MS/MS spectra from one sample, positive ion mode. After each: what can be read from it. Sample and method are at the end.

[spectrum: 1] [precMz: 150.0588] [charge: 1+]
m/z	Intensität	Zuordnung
56.0505	18	C3H6N+ (loss of C2H6O2S)
61.0117	15	C2H5S+ (loss of C3H7NO2)
74.0248	3	C2H4NO2+ (loss of C3H8S)
74.0610	5	C3H8NO+ (loss of C2H4OS)
84.0452	2	C4H6NO+ (loss of CH6OS)
85.0293	1	C4H5O2+ (loss of CH7NS)
87.0271	6	C4H7S+ (loss of CH5NO2)
102.0558	26	C4H8NO2+ (loss of CH4S)
104.0275	2
104.0537	100	C4H10NS+ (loss of CH2O2)
104.0837	2
105.0376	1	C4H9OS+ (loss of CH3NO)
133.0324	71	C5H9O2S+ (loss of NH3)
150.0588	16	C5H12NO2S+ (precursor)
ID: Methionine, C5H11NO2S, [M+H]+, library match (level 2). SMILES OC(=O)C(N)CCSC. Belongs to Carboxylic acids and derivatives. Observed at 4.8 min. CE 35.

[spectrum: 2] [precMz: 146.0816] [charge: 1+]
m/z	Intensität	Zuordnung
60.0454	14	C2H6NO+ (loss of C4H6O2)
72.0821	4	C4H10N+ (loss of C2H2O3)
82.0667	3
86.0610	2
88.0185	3
88.0402	100	C3H6NO2+ (loss of C3H6O)
88.0650	3
98.0611	5	C5H8NO+ (loss of CH4O2)
100.0765	39	C5H10NO+ (loss of CH2O2)
111.0447	17	C6H7O2+ (loss of H2O + NH3)
118.0663	3
128.0713	31	C6H10NO2+ (loss of H2O)
129.0556	3
146.0820	12	C6H12NO3+ (precursor)
ID: Ion C6H12NO3+, likely [M+H]+ of C6H11NO3; structure open. Likely class: Carboxylic acids and derivatives. Confidence 0.98. Observed at 5.0 min. CE 35.
Candidates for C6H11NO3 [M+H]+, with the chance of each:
- 3-hydroxy-2-(prop-2-enylamino)propanoic acid, C=CCNC(CO)C(=O)O (0.04)
- 2-(methylamino)-4-oxopentanoic acid, CNC(CC(C)=O)C(=O)O (in silico) (0.03)
- 2-amino-2-methyl-4-oxopentanoic acid, CC(=O)CC(C)(N)C(=O)O (in silico) (0.03)
- not listed (0.90)

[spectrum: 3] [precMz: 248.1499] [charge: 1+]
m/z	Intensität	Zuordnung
60.0818	7	C3H10N+
85.0076	2
85.0293	100	C4H5O2+
87.0449	5
103.0398	20	C4H7O3+
105.0554	1
144.1025	6	C7H14NO2+
145.0502	7
171.0658	1
189.0764	20	C8H13O5+ (loss of C3H9N)
248.1502	45	C11H22NO5+ (precursor)
ID: [M+H]+ of CAR 4:0;O, C11H21NO5; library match, given at the level the spectrum supports. The places of the oxygens and of any double bond are not determined. Class: acylcarnitine. Observed at 5.0 min. CE 35.

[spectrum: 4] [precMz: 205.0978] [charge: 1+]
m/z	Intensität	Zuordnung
60.0819	1
85.0293	10
86.0326	6
118.0658	7	C8H8N+ (loss of C3H5NO2)
130.0657	1	C9H8N+ (loss of C2H5NO2)
132.0813	5	C9H10N+ (loss of C2H3NO2)
142.0659	1	C10H8N+ (loss of CH5NO2)
143.0730	1
144.0813	15	C10H10N+ (loss of CH3NO2)
145.0500	1
146.0607	92	C9H8NO+ (loss of C2H5NO)
146.1066	2
149.0241	1
159.0922	12	C10H11N2+ (loss of CH2O2)
160.0763	1	C10H10NO+ (loss of CH3NO)
170.0606	5	C11H8NO+ (loss of H2O + NH3)
188.0713	100	C11H10NO2+ (loss of NH3)
188.1381	1
ID: Neutral formula C11H12N2O2 ([M+H]+); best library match Tryptophan, SMILES NC(Cc1c[nH]c2ccccc12)C(=O)O. The isomer O=C(O)CNCc1c[nH]c2ccccc12 fits about as well. (Organoheterocyclic compounds > Indoles and derivatives). Observed at 5.1 min. CE 35.

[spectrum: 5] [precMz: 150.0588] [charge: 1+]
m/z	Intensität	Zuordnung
56.0505	22	C3H6N+ (loss of C2H6O2S)
61.0116	16	C2H5S+ (loss of C3H7NO2)
74.0246	2	C2H4NO2+ (loss of C3H8S)
74.0610	5	C3H8NO+ (loss of C2H4OS)
84.0451	1
85.0293	2	C4H5O2+ (loss of CH7NS)
87.0271	5	C4H7S+ (loss of CH5NO2)
102.0558	26	C4H8NO2+ (loss of CH4S)
104.0247	2
104.0536	100	C4H10NS+ (loss of CH2O2)
104.0802	1
133.0323	73	C5H9O2S+ (loss of NH3)
133.0706	1
150.0589	15	C5H12NO2S+ (precursor)
ID: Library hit: Methionine; C5H11NO2S; [M+H]+; CSCCC(N)C(=O)O. Stereochemistry is not determined. Compound class: Organic acids and derivatives / Carboxylic acids and derivatives. Observed at 5.1 min. CE 35.

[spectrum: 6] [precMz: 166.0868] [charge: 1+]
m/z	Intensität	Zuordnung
56.0505	3
57.0346	4	C3H5O+
62.0610	14	C2H8NO+
72.0818	1
74.0610	100	C3H8NO+ (loss of C6H4O)
100.0765	19	C5H10NO+ (loss of C4H2O)
112.0770	2
118.0869	10
120.0814	23	C8H10N+ (loss of CH2O2)
121.0897	5
124.0880	4
130.0872	3
148.0385	1
148.0974	44
166.0873	91	C9H12NO2+ (precursor)
ID: Ion formula C9H12NO2+; adduct and structure open. Confidence 0.99. Observed at 5.3 min. CE 35.
Candidates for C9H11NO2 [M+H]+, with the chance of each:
- 2-(4-aminophenyl)propanoic acid, CC(C(=O)O)c1ccc(N)cc1 (0.10)
- Phenylalanine, NC(Cc1ccccc1)C(=O)O (0.05)
- not listed (0.85)

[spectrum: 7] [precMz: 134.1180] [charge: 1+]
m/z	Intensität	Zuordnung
58.0662	5	C3H8N+ (loss of C3H8O2)
70.0661	2	C4H8N+ (loss of C2H8O2)
76.0765	1
81.0708	2	C6H9+ (loss of 2 H2O + NH3)
98.0707	1
98.0973	100	C6H12N+ (loss of 2 H2O)
98.1214	1
116.1078	43	C6H14NO+ (loss of H2O)
134.1182	80	C6H16NO2+ (precursor)
ID: Level 2: Diisopropanolamine | C6H15NO2 | [M+H]+ | CC(O)CNCC(C)O. Observed at 5.4 min. CE 35.

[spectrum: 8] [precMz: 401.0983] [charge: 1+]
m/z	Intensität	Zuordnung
71.0501	31	C4H7O+
82.9901	7	H4O3P+
83.0501	18	C5H7O+
89.0606	8	C4H9O2+
101.0318	1
101.0605	60	C5H9O2+
101.0857	1
119.0343	2
119.0710	100	C5H11O3+
119.1028	1
137.0814	22	C5H13O4+
165.0318	7	C5H10O4P+
183.0423	2
193.1343	1
194.1374	1
201.0531	63	C5H14O6P+
ID: Ion formula C10H27O12P2+; adduct and structure open. Confidence 0.91. Observed at 5.4 min. CE 35.

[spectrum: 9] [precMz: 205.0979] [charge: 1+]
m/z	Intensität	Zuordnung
60.0453	2
85.0294	1
88.0401	2
102.0557	2
118.0658	7	C8H8N+ (loss of C3H5NO2)
130.0659	1	C9H8N+ (loss of C2H5NO2)
132.0815	5	C9H10N+ (loss of C2H3NO2)
142.0656	1	C10H8N+ (loss of CH5NO2)
144.0814	15	C10H10N+ (loss of CH3NO2)
146.0130	1
146.0606	90	C9H8NO+ (loss of C2H5NO)
149.0241	3
159.0923	12	C10H11N2+ (loss of CH2O2)
160.0764	1	C10H10NO+ (loss of CH3NO)
170.0607	6	C11H8NO+ (loss of H2O + NH3)
188.0017	2
188.0714	100	C11H10NO2+ (loss of NH3)
188.1062	1
ID: [M+H]+ of Tryptophan (C11H12N2O2); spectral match. C(=O)(O)C(N)Cc1c[nH]c2ccccc12 The spectrum does not separate it from O=C(O)CNCc1c[nH]c2ccccc12. (Organoheterocyclic compounds / Indoles and derivatives). Observed at 5.5 min. CE 35.

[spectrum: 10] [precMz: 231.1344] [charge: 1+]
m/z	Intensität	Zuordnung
70.0660	17	C4H8N+
116.0362	2
116.0713	100	C5H10NO2+
116.1017	2
ID: Ion formula C10H19N2O4+; adduct and structure open. Likely class: Carboxylic acids and derivatives. Confidence 1.00. Observed at 5.9 min. CE 35.

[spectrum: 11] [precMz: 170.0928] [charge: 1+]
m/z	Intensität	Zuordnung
68.0506	1	C4H6N+
83.0614	3	C4H7N2+ (loss of C3H5NO2)
95.0615	2	C5H7N2+ (loss of C2H5NO2)
96.0690	32
97.0768	9	C5H9N2+ (loss of C2H3NO2)
109.0768	44	C6H9N2+ (loss of CH3NO2)
109.1060	1
124.0485	1
124.0875	63	C6H10N3+ (loss of CH2O2)
124.1230	1
125.0714	4	C6H9N2O+ (loss of CH3NO)
126.1031	20	C6H12N3+ (loss of CO2)
153.0662	3	C7H9N2O2+ (loss of NH3)
170.0932	100	C7H12N3O2+ (precursor)
ID: 3-methylhistidine, C7H11N3O2, [M+H]+, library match (level 2). SMILES O=C(O)C(N)Cc1cncn1C The spectrum does not separate it from 1-Methyl-L-histidine (Cn1cnc(CC(N)C(=O)O)c1). Compound class: Organic acids and derivatives > Carboxylic acids and derivatives. Observed at 5.9 min. CE 35.

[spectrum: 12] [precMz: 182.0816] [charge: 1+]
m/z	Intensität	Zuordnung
91.0550	6	C7H7+ (loss of C2H5NO3)
95.0499	2	C6H7O+ (loss of C3H5NO2)
100.1128	1
119.0499	22	C8H7O+ (loss of CH5NO2)
121.0655	1	C8H9O+ (loss of CH3NO2)
123.0448	37	C7H7O2+ (loss of C2H5NO)
136.0376	1
136.0763	100	C8H10NO+ (loss of CH2O2)
136.0982	1
136.1204	1
147.0447	19	C9H7O2+ (loss of H2O + NH3)
165.0553	37	C9H9O3+ (loss of NH3)
182.0815	2	C9H12NO3+ (precursor)
ID: [M+H]+ of Tyrosine (C9H11NO3); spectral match. NC(Cc1ccc(O)cc1)C(=O)O No standard was run, so an isomer is possible. Compound class: Organic acids and derivatives > Carboxylic acids and derivatives. Observed at 5.9 min. CE 35.

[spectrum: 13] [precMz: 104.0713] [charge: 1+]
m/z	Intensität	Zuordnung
50.0500	4
56.0505	100	C3H6N+ (loss of CH4O2)
57.0345	18	C3H5O+ (loss of CH5NO)
58.0662	25	C3H8N+ (loss of CH2O2)
74.0610	17	C3H8NO+ (loss of CH2O)
86.0609	35	C4H8NO+ (loss of H2O)
93.0210	5
104.0715	50	C4H10NO2+ (precursor)
ID: Ion formula C4H10NO2+; adduct and structure open. Confidence 1.00. Observed at 6.1 min. CE 35.

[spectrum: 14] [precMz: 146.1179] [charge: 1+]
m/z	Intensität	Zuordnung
60.0818	14	C3H10N+ (loss of C4H6O2)
72.0816	1
87.0238	1
87.0449	40	C4H7O2+ (loss of C3H9N)
87.0684	1
100.0765	11	C5H10NO+ (loss of C2H6O)
128.0715	1
129.1390	1
146.1181	100	C7H16NO2+ (precursor)
ID: Ion formula C7H16NO2+; adduct and structure open. Confidence 1.00. Observed at 6.2 min. CE 35.

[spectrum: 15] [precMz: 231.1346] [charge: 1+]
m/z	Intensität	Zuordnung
70.0661	15	C4H8N+
84.0818	1
113.0007	5
116.0340	1
116.0410	1
116.0713	100	C5H10NO2+
116.1051	2
141.0011	1
158.0279	1
173.1291	1
ID: Ion formula C10H19N2O4+; adduct and structure open. Likely class: Carboxylic acids and derivatives. Confidence 1.00. Observed at 6.3 min. CE 35.

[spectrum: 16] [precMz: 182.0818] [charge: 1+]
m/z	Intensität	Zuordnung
91.0551	5	C7H7+ (loss of C2H5NO3)
95.0499	2	C6H7O+ (loss of C3H5NO2)
119.0498	20	C8H7O+ (loss of CH5NO2)
123.0447	40	C7H7O2+ (loss of C2H5NO)
136.0359	2
136.0762	100	C8H10NO+ (loss of CH2O2)
136.0977	1
136.1226	1
147.0447	21	C9H7O2+ (loss of H2O + NH3)
165.0553	35	C9H9O3+ (loss of NH3)
182.0821	2	C9H12NO3+ (precursor)
ID: Level 2: Tyrosine | C9H11NO3 | [M+H]+ | NC(Cc1ccc(O)cc1)C(=O)O No standard was run, so an isomer is possible. Belongs to Organic acids and derivatives / Carboxylic acids and derivatives. Observed at 6.3 min. CE 35.

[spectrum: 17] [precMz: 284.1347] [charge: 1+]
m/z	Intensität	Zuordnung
97.0293	13	C5H5O2+
104.0714	47	C4H10NO2+
122.0819	98	C4H12NO3+
128.0712	25	C6H10NO2+
146.0818	100	C6H12NO3+
152.0574	34
156.0672	9	C7H10NO3+
164.0925	22	C6H14NO4+
170.0815	20	C8H12NO3+
182.0831	11	C9H12NO3+
188.0925	30	C8H14NO4+ (loss of C2H8O4)
200.0926	13	C9H14NO4+ (loss of CH8O4)
212.0929	16	C10H14NO4+ (loss of H8O4)
218.1026	14	C9H16NO5+ (loss of CH6O3)
230.1031	34	C10H16NO5+ (loss of 3 H2O)
248.1140	99	C10H18NO6+ (loss of 2 H2O)
266.1245	46	C10H20NO7+ (loss of H2O)
284.1359	17	C10H22NO8+ (precursor)
ID: C10H21NO8, [M+H]+: O=CC(NCC(O)C(O)CO)C(O)C(O)C(O)CO or an isomer (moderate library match). Observed at 6.4 min. CE 35.

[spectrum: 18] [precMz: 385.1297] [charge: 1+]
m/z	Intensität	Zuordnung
55.9913	7
88.0226	30	C3H6NS+
100.1131	6	C6H14N+
134.0276	84	C4H8NO2S+ (piece *SCCC(N)C(=O)O)
136.0623	100	C5H6N5+ protonated adenine
ID: [M+H]+ of C14H20N6O5S: S-adenosylhomocysteine, Nc1ncnc2c1ncn2C1OC(CSCCC(N)C(=O)O)C(O)C1O. Likely class: 5'-deoxyribonucleosides. Confidence 0.91. Observed at 6.5 min. CE 40.
Candidates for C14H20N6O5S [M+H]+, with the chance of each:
- S-adenosylhomocysteine, Nc1ncnc2c1ncn2C1OC(CSCCC(N)C(=O)O)C(O)C1O (0.91)
- not listed (0.09)

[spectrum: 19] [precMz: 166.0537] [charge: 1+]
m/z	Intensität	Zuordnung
56.0505	12	C3H6N+
74.0246	100	C2H4NO2+ (loss of C3H8OS)
74.0610	6	C3H8NO+ (loss of C2H4O2S)
75.0273	23
97.1129	1
102.0558	30	C4H8NO2+ (piece *CCC(N)C(=O)O)
118.0870	2
120.0817	4
124.0482	2
124.0880	5
127.0105	1
130.0871	1
131.0174	1	C5H7O2S+ (loss of H2O + NH3)
149.0274	29	C5H9O3S+ (loss of NH3)
166.0537	18	C5H12NO3S+ (precursor)
ID: C5H11NO3S, seen as [M+H]+. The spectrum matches Methionine sulfoxide, CS(=O)CCC(N)C(=O)O (MSI level 2). (Organic acids and derivatives > Carboxylic acids and derivatives). Observed at 6.5 min. CE 35.

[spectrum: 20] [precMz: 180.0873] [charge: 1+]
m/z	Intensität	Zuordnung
57.0345	4	C3H5O+
60.0454	11	C2H6NO+
68.0505	3
76.0402	29	C2H6NO2+
85.0294	6	C4H5O2+ (loss of C2H9NO3)
87.0450	3
88.0172	2
88.0402	100	C3H6NO2+ (loss of C3H8O3)
97.0292	3
98.0608	3
102.0559	3
114.0557	19	C5H8NO2+ (loss of CH6O3)
116.0712	3
127.0397	4
134.0817	27	C5H12NO3+ (loss of CH2O2)
144.0661	5	C6H10NO3+ (loss of 2 H2O)
162.0767	9	C6H12NO4+ (loss of H2O)
180.0874	37	C6H14NO5+ (precursor)
ID: Ion C6H14NO5+, likely [M+H]+ of C6H13NO5; structure open. Confidence 0.98. Observed at 6.7 min. CE 35.
Candidates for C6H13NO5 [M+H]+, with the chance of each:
- 2-(2,3,4-trihydroxybutylamino)acetic acid, O=C(O)CNCC(O)C(O)CO (0.42)
- Tricine, O=C(O)CNC(CO)(CO)CO (0.22)
- 2-amino-3-(2,3-dihydroxypropoxy)propanoic acid, NC(COCC(O)CO)C(=O)O (0.05)
- not listed (0.31)

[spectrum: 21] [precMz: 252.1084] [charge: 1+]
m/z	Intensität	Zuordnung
85.0292	38	C4H5O2+
86.0609	56	C4H8NO+
90.0558	84	C3H8NO2+
97.0293	39	C5H5O2+
102.0559	24	C4H8NO2+
103.0399	8	C4H7O3+
104.1081	15	C5H14NO+
122.0607	8	C7H8NO+
127.0400	19	C6H7O3+
132.0662	60	C5H10NO3+
143.0583	29
152.0714	15	C8H10NO2+
161.0688	10
168.0666	19	C8H10NO3+ (loss of CH8O4)
170.0819	42	C8H12NO3+ (loss of CH6O4)
188.0926	57	C8H14NO4+ (loss of CH2O2 + H2O)
216.0875	100	C9H14NO5+ (loss of 2 H2O)
234.0984	30	C9H16NO6+ (loss of H2O)
ID: Ion C9H18NO7+, likely [M+H]+ of C9H17NO7; structure open. Confidence 0.99. Observed at 6.8 min. CE 35.
Candidates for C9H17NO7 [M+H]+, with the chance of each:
- CC(NC(C=O)C(O)C(O)C(O)CO)C(=O)O (0.10)
- N-(1-deoxy-fructopyranos-1-yl)-alanine betaine, CC(NCC1(O)OCC(O)C(O)C1O)C(=O)O (0.06)
- N-(1-Deoxy-1-fructosyl)alanine, CC(NCC1(O)OC(CO)C(O)C1O)C(=O)O (0.05)
- not listed (0.79)

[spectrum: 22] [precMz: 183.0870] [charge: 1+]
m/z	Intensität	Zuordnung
57.0346	9	C3H5O+
61.0295	11	C2H5O2+
69.0345	100	C4H5O+
71.0502	7	C4H7O+
73.0293	7	C3H5O2+
81.0343	7	C5H5O+
83.0500	39	C5H7O+
85.0293	35	C4H5O2+ (loss of C2H10O4)
87.0450	11	C4H7O2+ (loss of C2H8O4)
91.0398	5	C3H7O3+ (loss of C3H8O3)
99.0449	19	C5H7O2+ (loss of CH8O4)
103.0397	12	C4H7O3+ (loss of C2H8O3)
111.0448	38	C6H7O2+ (loss of H8O4)
117.0558	5	C5H9O3+ (loss of CH6O3)
126.0226	7
129.0552	35	C6H9O3+ (loss of 3 H2O)
147.0658	11	C6H11O4+ (loss of 2 H2O)
155.0462	2
ID: [M+H]+ of C6H14O6. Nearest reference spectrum Mannitol, C(O)(C(O)CO)C(O)C(O)CO; the fit is partial, so an isomer is as likely. Class: Organic oxygen compounds / Organooxygen compounds. Observed at 7.0 min. CE 35.

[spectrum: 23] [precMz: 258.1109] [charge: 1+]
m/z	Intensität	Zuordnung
60.0817	2	C3H10N+
86.0973	7	C5H12N+
104.0800	2
104.1078	100	C5H14NO+
104.1393	1
125.0004	14	C2H6O4P+
184.0741	15	C5H15NO4P+ (loss of C3H6O2)
258.1111	6	C8H21NO6P+ (precursor)
ID: C8H20NO6P, seen as [M+H]+. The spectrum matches Glycero-3-phosphocholine, C[N+](C)(C)CCOP(=O)([O-])OCC(O)CO (MSI level 2). Stereochemistry is not determined. Class: Lipids and lipid-like molecules > Glycerophospholipids. Observed at 7.0 min. CE 35.

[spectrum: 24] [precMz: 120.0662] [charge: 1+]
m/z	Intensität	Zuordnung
56.0505	19	C3H6N+ (loss of CH2O2 + H2O)
74.0610	100	C3H8NO+ (loss of CH2O2)
84.0453	7	C4H6NO+ (loss of 2 H2O)
102.0558	32	C4H8NO2+ (loss of H2O)
120.0662	12	C4H10NO3+ (precursor)
ID: Ion C4H10NO3+, likely [M+H]+ of C4H9NO3; structure open. Likely class: Carboxylic acids and derivatives. Confidence 1.00. Observed at 7.0 min. CE 35.
Candidates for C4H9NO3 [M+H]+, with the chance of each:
- threonine, CC(O)C(N)C(=O)O (0.16)
- not listed (0.84)

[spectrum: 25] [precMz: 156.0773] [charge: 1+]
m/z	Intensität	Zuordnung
83.0613	3
93.0455	1
95.0612	5	C5H7N2+ (loss of CH3NO2)
110.0720	100	C5H8N3+ histidine immonium
110.1023	2
156.0774	25	C6H10N3O2+ (precursor)
ID: [M+H]+ of C6H9N3O2: histidine, NC(Cc1c[nH]cn1)C(=O)O. Likely class: Carboxylic acids and derivatives. Confidence 0.91. Observed at 7.1 min. CE 35.
Candidates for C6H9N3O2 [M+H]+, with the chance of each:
- histidine, NC(Cc1c[nH]cn1)C(=O)O (0.91)
- not listed (0.09)

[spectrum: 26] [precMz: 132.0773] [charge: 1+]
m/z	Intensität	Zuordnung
68.0505	5
86.0610	26
87.0561	3	C3H7N2O+ (loss of CH3NO)
90.0351	1
90.0559	100	C3H8NO2+ (loss of CH2N2)
90.0798	1
114.0671	3	C4H8N3O+ (loss of H2O)
115.0513	1	C4H7N2O2+ (loss of NH3)
132.0775	95	C4H10N3O2+ (precursor)
ID: Putatively Creatine (C4H9N3O2, [M+H]+): CN(CC(=O)O)C(=N)N Stereochemistry is not determined. Compound class: Organic acids and derivatives / Carboxylic acids and derivatives. Observed at 7.1 min. CE 35.

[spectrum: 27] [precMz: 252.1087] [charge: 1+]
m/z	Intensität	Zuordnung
69.0346	3
74.0610	6	C3H8NO+
86.0609	6	C4H8NO+
90.0557	28	C3H8NO2+
97.0292	17	C5H5O2+
102.0559	26	C4H8NO2+
104.1079	7	C5H14NO+
127.0399	11	C6H7O3+
132.0659	6	C5H10NO3+
143.0581	14
152.0714	3
161.0693	10
165.0102	7
168.0659	10	C8H10NO3+ (loss of CH8O4)
170.0820	21	C8H12NO3+ (loss of CH6O4)
188.0926	47	C8H14NO4+ (loss of CH2O2 + H2O)
216.0876	100	C9H14NO5+ (loss of 2 H2O)
234.0980	42	C9H16NO6+ (loss of H2O)
ID: Ion C9H18NO7+, likely [M+H]+ of C9H17NO7; structure open. Likely class: Carboxylic acids and derivatives. Confidence 0.99. Observed at 7.2 min. CE 35.
Candidates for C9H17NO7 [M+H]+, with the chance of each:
- N-(1-Deoxy-1-fructosyl)alanine, CC(NCC1(O)OC(CO)C(O)C1O)C(=O)O (0.17)
- N-(1-deoxy-fructopyranos-1-yl)-alanine betaine, CC(NCC1(O)OCC(O)C(O)C1O)C(=O)O (0.11)
- CC(NCC(=O)C(O)C(O)C(O)CO)C(=O)O (0.06)
- CC(NC(C=O)C(O)C(O)C(O)CO)C(=O)O (0.04)
- CC(NC1(CO)OCC(O)C(O)C1O)C(=O)O (0.04)
- not listed (0.58)

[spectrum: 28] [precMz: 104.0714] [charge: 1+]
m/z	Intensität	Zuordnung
55.0791	3
56.0505	3
57.0345	19	C3H5O+ (loss of CH5NO)
58.0661	14	C3H8N+ (loss of CH2O2)
60.0818	6	C3H10N+ (loss of CO2)
86.0609	100	C4H8NO+ (loss of H2O)
104.0714	90	C4H10NO2+ (precursor)
ID: Ion formula C4H10NO2+; adduct and structure open. Confidence 1.00. Observed at 7.3 min. CE 35.

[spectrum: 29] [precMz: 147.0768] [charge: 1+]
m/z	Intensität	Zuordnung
84.0241	2
84.0453	75	C4H6NO+ (loss of CH5NO2)
101.0718	8	C4H9N2O+ (loss of CH2O2)
102.0558	3	C4H8NO2+ (loss of CH3NO)
130.0098	2
130.0505	100	C5H8NO3+ (loss of NH3)
130.0711	1
130.0857	1
147.0771	8	C5H11N2O3+ (precursor)
ID: Glutamine, C5H10N2O3, [M+H]+, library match (level 2). SMILES N=C(O)CCC(N)C(=O)O. Compound class: Organic acids and derivatives > Carboxylic acids and derivatives. Observed at 7.3 min. CE 35.

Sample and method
Sample origin: Mus musculus
Instrument: Thermo Q Exactive Orbitrap
Sample: genotype: Akita diabetic dam; time: embryonic day 10; treatment: 13C-glucose infusion of dam for 3 hours; health: diabetic pregnancy (hyperglycemic); material: fetal heart; chromatography: HILIC; SeQuant ZIC-HILIC (150 x 2.1mm,5um)
Study: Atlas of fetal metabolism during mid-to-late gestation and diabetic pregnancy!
